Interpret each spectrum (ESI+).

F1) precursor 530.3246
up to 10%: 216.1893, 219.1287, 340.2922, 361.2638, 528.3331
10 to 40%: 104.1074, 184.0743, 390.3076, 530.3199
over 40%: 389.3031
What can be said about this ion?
The ion is C27H49NO7P+. Class: Glycerophospholipids. Estimated probability 0.96. tR 4.6 min.
Peak assignments: m/z 104.1074 C5H14NO+; m/z 184.0743 C12H10NO+; m/z 389.3031 C25H41O3+ (C2H8NO4P lost); m/z 530.3199 C27H49NO7P+ (precursor)

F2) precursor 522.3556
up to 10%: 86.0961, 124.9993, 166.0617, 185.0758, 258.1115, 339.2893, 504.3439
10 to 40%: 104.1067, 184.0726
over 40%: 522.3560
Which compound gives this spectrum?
Level 3: LPC 18:1 | C26H52NO7P | [M+H]+. Double-bond position and branching are not determined. tR 4.6 min.
Peak assignments: m/z 104.1067 C5H14NO+; m/z 124.9993 C2H6O4P+; m/z 184.0726 C5H15NO4P+; m/z 339.2893 C21H39O3+ (C5H14NO4P lost); m/z 504.3439 C26H51NO6P+ (H2O lost); m/z 522.3560 C26H53NO7P+ (precursor)

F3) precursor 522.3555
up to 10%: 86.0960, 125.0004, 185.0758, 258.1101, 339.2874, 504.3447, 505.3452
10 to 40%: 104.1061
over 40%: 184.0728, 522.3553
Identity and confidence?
lysophosphatidylcholine; LPC 18:1; C26H52NO7P; [M+H]+. tR 4.6 min.
Peak assignments: m/z 86.0960 C5H12N+; m/z 104.1061 C5H14NO+; m/z 184.0728 C5H15NO4P+; m/z 339.2874 C21H39O3+ (C5H14NO4P lost); m/z 504.3447 C26H51NO6P+ (H2O lost); m/z 522.3553 C26H53NO7P+ (precursor)

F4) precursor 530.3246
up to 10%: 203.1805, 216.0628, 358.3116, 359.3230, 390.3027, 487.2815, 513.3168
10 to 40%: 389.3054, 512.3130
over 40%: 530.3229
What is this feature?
[M+H]+ of LPE 22:4, C27H48NO7P. Estimated probability 0.91. tR 4.7 min.
Peak assignments: m/z 216.0628 C5H15NO6P+; m/z 389.3054 C25H41O3+ (C2H8NO4P lost); m/z 487.2815 C25H44O7P+ (C2H5N lost); m/z 512.3130 C27H47NO6P+ (H2O lost); m/z 530.3229 C27H49NO7P+ (precursor)

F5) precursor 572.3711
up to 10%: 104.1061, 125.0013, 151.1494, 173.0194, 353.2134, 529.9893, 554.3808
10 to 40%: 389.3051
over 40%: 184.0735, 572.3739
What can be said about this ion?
lysophosphatidylcholine; LPC 22:4; C30H54NO7P; [M+H]+. tR 4.7 min.
Peak assignments: m/z 104.1061 C5H14NO+; m/z 173.0194 C3H10O6P+; m/z 184.0735 C5H15NO4P+; m/z 389.3051 C25H41O3+ (C5H14NO4P lost); m/z 572.3739 C30H55NO7P+ (precursor)

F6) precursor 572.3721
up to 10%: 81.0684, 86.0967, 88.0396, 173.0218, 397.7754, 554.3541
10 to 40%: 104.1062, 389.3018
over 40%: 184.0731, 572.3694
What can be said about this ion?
Fragments are those of a lysophosphatidylcholine. Mass fits LPC 22:4, C30H54NO7P, as [M+H]+. tR 4.7 min.
Peak assignments: m/z 86.0967 C5H12N+; m/z 88.0396 C3H6NO2+; m/z 104.1062 C5H14NO+; m/z 184.0731 C5H15NO4P+; m/z 572.3694 C30H55NO7P+ (precursor)

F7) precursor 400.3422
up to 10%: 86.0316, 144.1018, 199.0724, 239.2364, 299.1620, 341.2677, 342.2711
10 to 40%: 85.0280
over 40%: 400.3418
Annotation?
acylcarnitine; CAR 16:0; C23H45NO4; [M+H]+. tR 4.8 min.
Peak assignments: m/z 85.0280 C4H5O2+; m/z 144.1018 C7H14NO2+; m/z 239.2364 C16H31O+ (C7H15NO3 lost); m/z 341.2677 C20H37O4+ (C3H9N lost); m/z 400.3418 C23H46NO4+ (precursor)

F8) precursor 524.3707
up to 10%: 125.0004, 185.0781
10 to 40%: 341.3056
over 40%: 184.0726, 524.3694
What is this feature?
The ion is C26H55NO7P+. Estimated probability 1.00. tR 5.1 min.
Peak assignments: m/z 125.0004 C2H6O4P+; m/z 184.0726 C5H15NO4P+; m/z 341.3056 C24H39N+•; m/z 524.3694 C26H55NO7P+ (precursor)

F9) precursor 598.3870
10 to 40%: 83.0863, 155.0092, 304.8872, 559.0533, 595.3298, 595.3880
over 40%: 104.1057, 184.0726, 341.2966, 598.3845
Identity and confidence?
lysophosphatidylcholine; LPC 24:5; C32H56NO7P; [M+H]+. tR 5.2 min.
Peak assignments: m/z 104.1057 C5H14NO+; m/z 155.0092 C3H8O5P+; m/z 184.0726 C5H15NO4P+; m/z 598.3845 C32H57NO7P+ (precursor)

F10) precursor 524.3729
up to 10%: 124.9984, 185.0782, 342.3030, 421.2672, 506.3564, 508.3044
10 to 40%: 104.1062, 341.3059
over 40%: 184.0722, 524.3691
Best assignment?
lysophosphatidylcholine; LPC 18:0; C26H54NO7P; [M+H]+. tR 5.3 min.
Peak assignments: m/z 104.1062 C5H14NO+; m/z 124.9984 C2H6O4P+; m/z 184.0722 C5H15NO4P+; m/z 341.3059 C24H39N+•; m/z 524.3691 C26H55NO7P+ (precursor)

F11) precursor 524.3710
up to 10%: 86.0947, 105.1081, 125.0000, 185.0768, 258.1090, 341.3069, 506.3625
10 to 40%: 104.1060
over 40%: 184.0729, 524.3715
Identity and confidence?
LPC 18:0, C26H54NO7P, [M+H]+; lysophosphatidylcholine by its class-specific fragments. tR 5.3 min.
Peak assignments: m/z 104.1060 C5H14NO+; m/z 125.0000 C2H6O4P+; m/z 184.0729 C5H15NO4P+; m/z 258.1090 C8H21NO6P+; m/z 341.3069 C24H39N+•; m/z 524.3715 C26H55NO7P+ (precursor)

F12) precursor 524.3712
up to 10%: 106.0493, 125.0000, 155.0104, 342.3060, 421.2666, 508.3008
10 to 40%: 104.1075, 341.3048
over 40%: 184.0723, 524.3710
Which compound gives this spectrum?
[M+H]+ of LPC 18:0, C26H54NO7P (rule-based lipid annotation). tR 5.4 min.
Peak assignments: m/z 104.1075 C5H14NO+; m/z 106.0493 C3H8NO3+; m/z 125.0000 C2H6O4P+; m/z 155.0104 C3H8O5P+; m/z 184.0723 C5H15NO4P+; m/z 341.3048 C21H41O3+ (C5H14NO4P lost); m/z 524.3710 C26H55NO7P+ (precursor)

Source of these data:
Organism: Mus musculus
MS platform: Bruker impact HD (Q-TOF)
Preparation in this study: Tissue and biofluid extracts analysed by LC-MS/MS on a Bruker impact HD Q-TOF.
Time: embryonic day 17.5
Study: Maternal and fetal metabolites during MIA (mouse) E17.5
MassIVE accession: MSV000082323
